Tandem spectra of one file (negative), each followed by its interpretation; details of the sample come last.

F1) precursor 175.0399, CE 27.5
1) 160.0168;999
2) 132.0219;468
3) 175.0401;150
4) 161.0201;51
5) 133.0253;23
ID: Likely formula C10H8O3 ([M-H]-, ion C10H7O3-).
Candidates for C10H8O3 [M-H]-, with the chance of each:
3-(4-hydroxy-3-methoxyphenyl)prop-2-ynal, COc1cc(C#CC=O)ccc1O 0.05
3-(2-hydroxy-5-methoxyphenyl)prop-2-ynal, COc1ccc(O)c(C#CC=O)c1 0.05
not listed 0.90

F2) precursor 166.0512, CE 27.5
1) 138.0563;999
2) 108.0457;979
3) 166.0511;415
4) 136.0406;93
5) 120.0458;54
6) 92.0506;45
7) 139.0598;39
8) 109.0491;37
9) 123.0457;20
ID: Neutral formula C8H9NO3 ([M-H]-); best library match Pyridoxal, SMILES C(=O)c1c(CO)cnc(C)c1O. (Pyridines and derivatives).
Peaks:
166.0511 C8H8NO3- precursor
138.0563 C7H8NO2- (loss of CO)
136.0406 C7H6NO2- (loss of CH2O)
120.0458 C7H6NO- (loss of CH2O2)
108.0457 C6H6NO- (loss of C2H2O2)
92.0506 C6H6N- (loss of C2H2O3)

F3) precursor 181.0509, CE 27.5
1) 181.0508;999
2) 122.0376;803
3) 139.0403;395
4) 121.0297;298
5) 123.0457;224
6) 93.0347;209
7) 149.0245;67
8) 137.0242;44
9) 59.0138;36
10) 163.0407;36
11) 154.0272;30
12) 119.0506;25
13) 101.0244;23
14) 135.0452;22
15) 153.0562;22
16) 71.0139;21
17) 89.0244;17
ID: Composition C9H9O4-; not identified further. Likely class: Phenols.
Peaks:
181.0508 C9H9O4- precursor
163.0407 C9H7O3- (loss of H2O)
149.0245 C8H5O3- (loss of CH4O)
139.0403 C7H7O3- (loss of C2H2O)
137.0242 C7H5O3- (loss of C2H4O)
123.0457 C7H7O2- (loss of C2H2O2)
122.0376 C7H6O2-•
121.0297 C7H5O2- (loss of C2H4O2)
93.0347 C6H5O- (loss of C3H4O3)
59.0138 C2H3O2-

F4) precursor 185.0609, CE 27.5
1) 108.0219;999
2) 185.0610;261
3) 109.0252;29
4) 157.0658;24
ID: Likely formula C12H10O2 ([M-H]-, ion C12H9O2-).
Peaks:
185.0610 C12H9O2- precursor
108.0219 C6H4O2-•
Candidates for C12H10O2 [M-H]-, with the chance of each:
4,4'-Biphenol, Oc1ccc(-c2ccc(O)cc2)cc1 0.35
biphenyl-2,3-diol, Oc1cccc(-c2ccccc2)c1O 0.16
[1,1'-Biphenyl]-3,4-diol, Oc1ccc(-c2ccccc2)cc1O 0.12
4-Phenoxyphenol, Oc1ccc(Oc2ccccc2)cc1 0.11
not listed 0.26

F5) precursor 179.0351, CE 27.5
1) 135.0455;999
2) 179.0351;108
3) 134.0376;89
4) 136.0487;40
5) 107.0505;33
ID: Composition C9H7O4-; not identified further. Likely class: Cinnamic acids and derivatives.
Peaks:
179.0351 C9H7O4- precursor
135.0455 C8H7O2- (loss of CO2)

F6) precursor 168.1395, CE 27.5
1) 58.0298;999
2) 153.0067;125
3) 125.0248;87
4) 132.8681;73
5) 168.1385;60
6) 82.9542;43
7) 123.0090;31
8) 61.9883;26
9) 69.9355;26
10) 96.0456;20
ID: Likely formula C10H19NO ([M-H]-, ion C10H18NO-).
Peaks:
168.1385 C10H18NO- precursor
58.0298 C2H4NO-

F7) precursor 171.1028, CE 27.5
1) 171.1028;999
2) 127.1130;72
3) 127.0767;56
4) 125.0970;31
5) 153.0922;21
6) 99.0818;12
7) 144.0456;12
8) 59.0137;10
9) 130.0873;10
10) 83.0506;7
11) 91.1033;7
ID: Composition C9H15O3-; not identified further.
Peaks:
171.1028 C9H15O3- precursor
153.0922 C9H13O2- (loss of H2O)
127.1130 C8H15O- (loss of CO2)
127.0767 C7H11O2- (loss of C2H4O)
125.0970 C8H13O- (loss of CH2O2)
99.0818 C6H11O- (loss of C3H4O2)
83.0506 C5H7O- (loss of C4H8O2)
59.0137 C2H3O2-

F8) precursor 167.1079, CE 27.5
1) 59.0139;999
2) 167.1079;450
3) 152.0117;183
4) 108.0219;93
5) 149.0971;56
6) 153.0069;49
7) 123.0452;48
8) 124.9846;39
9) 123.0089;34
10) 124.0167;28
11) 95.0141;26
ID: Composition C10H15O2-; not identified further.
Peaks:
167.1079 C10H15O2- precursor
149.0971 C10H13O- (loss of H2O)
123.0452 C7H7O2- (loss of C3H8)
59.0139 C2H3O2-

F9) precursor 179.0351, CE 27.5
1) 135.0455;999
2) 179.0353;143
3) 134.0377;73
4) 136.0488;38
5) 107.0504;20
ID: Composition C9H7O4-; not identified further. Likely class: Cinnamic acids and derivatives.
Peaks:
179.0353 C9H7O4- precursor
135.0455 C8H7O2- (loss of CO2)

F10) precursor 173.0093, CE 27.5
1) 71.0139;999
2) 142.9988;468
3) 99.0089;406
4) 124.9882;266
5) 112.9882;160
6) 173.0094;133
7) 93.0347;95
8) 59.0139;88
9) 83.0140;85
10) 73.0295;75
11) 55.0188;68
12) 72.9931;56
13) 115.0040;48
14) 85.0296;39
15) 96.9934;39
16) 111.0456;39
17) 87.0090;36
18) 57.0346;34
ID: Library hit: Dehydroascorbic acid; C6H6O6; [M-H]-; O=C1OC(C(O)CO)C(=O)C1=O. Class: Organoheterocyclic compounds / Lactones.
Peaks:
173.0094 C6H5O6- precursor
142.9988 C5H3O5- (loss of CH2O)
115.0040 C4H3O4- (loss of C2H2O2)
112.9882 C4HO4- from *C1OC(=O)C(=O)C1=O
99.0089 C4H3O3- (loss of C2H2O3)
96.9934 C4HO3- (loss of C2H4O3)
87.0090 C3H3O3- (loss of C3H2O3)
85.0296 C4H5O2- (loss of C2O4)
83.0140 C4H3O2- (loss of C2H2O4)
73.0295 C3H5O2- (loss of C3O4)
72.9931 C2HO3-
71.0139 C3H3O2-
59.0139 C2H3O2- acetate or sugar cross-ring ion
57.0346 C3H5O-
55.0188 C3H3O-

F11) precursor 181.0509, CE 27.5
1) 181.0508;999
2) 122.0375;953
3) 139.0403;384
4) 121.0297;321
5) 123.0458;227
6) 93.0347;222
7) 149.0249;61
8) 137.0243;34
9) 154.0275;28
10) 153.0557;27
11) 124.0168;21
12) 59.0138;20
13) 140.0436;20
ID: Composition C9H9O4-; not identified further. Likely class: Phenols.
Peaks:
181.0508 C9H9O4- precursor
149.0249 C8H5O3- (loss of CH4O)
139.0403 C7H7O3- (loss of C2H2O)
123.0458 C7H7O2- (loss of C2H2O2)
122.0375 C7H6O2-•
121.0297 C7H5O2- (loss of C2H4O2)
93.0347 C6H5O- (loss of C3H4O3)

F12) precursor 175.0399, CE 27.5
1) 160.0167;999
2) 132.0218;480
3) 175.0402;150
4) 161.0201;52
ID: Likely formula C10H8O3 ([M-H]-, ion C10H7O3-).
Candidates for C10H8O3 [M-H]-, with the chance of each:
3-(4-hydroxy-3-methoxyphenyl)prop-2-ynal, COc1cc(C#CC=O)ccc1O 0.05
3-(2-hydroxy-5-methoxyphenyl)prop-2-ynal, COc1ccc(O)c(C#CC=O)c1 0.05
not listed 0.90
